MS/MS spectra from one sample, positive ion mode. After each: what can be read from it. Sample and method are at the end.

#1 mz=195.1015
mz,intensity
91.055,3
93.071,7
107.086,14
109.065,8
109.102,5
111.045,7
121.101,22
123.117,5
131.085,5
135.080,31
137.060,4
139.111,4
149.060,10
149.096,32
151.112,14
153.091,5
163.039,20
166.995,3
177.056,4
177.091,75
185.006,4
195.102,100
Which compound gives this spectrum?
Fragment formulas: 177.091 C11H13O2+, 151.112 C10H15O+, 149.096 C10H13O+, 135.080 C9H11O+. Likely formula C11H14O3 ([M+H]+, ion C11H15O3+). Retention 1.7 min.
Chance of each structure for C11H14O3 [M+H]+: 27% Dehydrololiolide, (R)-, CC1(C)CC(=O)CC2(C)OC(=O)C=C12; 73% not listed

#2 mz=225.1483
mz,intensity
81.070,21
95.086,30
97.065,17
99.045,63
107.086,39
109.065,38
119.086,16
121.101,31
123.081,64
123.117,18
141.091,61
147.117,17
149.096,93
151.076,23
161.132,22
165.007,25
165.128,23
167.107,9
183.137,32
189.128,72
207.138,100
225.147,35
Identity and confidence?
Assigned ions: 207.138 C13H19O2+, 189.128 C13H17O+, 149.096 C10H13O+, 141.091 C8H13O2+, 123.081 C8H11O+, 99.045 C5H7O2+. Likely formula C13H20O3 ([M+H]+, ion C13H21O3+). Retention 1.8 min.

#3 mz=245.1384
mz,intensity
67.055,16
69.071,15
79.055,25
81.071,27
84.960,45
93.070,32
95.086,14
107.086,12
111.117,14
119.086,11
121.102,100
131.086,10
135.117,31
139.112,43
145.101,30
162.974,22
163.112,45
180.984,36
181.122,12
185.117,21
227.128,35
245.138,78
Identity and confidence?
Fragment formulas: 227.128 C12H19O4+, 163.112 C11H15O+, 145.101 C11H13+, 139.112 C9H15O+, 135.117 C10H15+, 93.070 C7H9+. Likely formula C12H20O5 ([M+H]+, ion C12H21O5+). Retention 1.9 min.
Chance of each structure for C12H20O5 [M+H]+: 9% Pandangolide 1a, CC1CCCCCC(O)C(=O)C(O)CC(=O)O1; 5% 6-[5-(carboxymethyl)oxolan-2-yl]hexanoic acid, O=C(O)CCCCCC1CCC(CC(=O)O)O1; 3% O=C(O)CCCCCCCC1OC(=O)CC1O; 83% not listed

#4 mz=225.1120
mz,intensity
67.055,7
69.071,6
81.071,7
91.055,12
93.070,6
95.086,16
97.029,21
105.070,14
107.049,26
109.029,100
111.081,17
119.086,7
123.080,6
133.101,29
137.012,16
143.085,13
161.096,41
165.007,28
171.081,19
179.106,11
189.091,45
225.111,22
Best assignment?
Fragments: 189.091 C12H13O2+, 109.029 C6H5O2+. Likely formula C12H16O4 ([M+H]+, ion C12H17O4+). Retention 2.0 min.
Chance of each structure for C12H16O4 [M+H]+: 21% 7-(2,5-dioxocyclopent-3-en-1-yl)heptanoic acid, O=C(O)CCCCCCC1C(=O)C=CC1=O; 79% not listed

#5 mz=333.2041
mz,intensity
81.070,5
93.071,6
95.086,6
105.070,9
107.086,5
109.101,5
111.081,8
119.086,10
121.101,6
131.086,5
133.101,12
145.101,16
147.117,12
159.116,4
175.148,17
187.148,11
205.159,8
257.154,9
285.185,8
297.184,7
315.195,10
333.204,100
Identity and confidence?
Neutral formula C20H30O5 ([M+H-H2O]+); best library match Andrographolide, SMILES C=C1CCC2C(C)(CO)C(O)CCC2(C)C1CC=C1C(=O)OCC1O. Class: Lactones. Retention 2.2 min.

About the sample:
Sample origin: Bruguiera cylindrica
Instrument: Q Exactive
Study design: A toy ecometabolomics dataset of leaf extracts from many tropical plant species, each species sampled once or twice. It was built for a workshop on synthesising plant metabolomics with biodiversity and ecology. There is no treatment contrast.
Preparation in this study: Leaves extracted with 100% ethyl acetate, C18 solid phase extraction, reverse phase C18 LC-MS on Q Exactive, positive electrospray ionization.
Material: leaves
Method: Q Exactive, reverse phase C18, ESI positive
Extract: ethyl acetate (100%)
Study: sdiv ecometabolomics toydataset
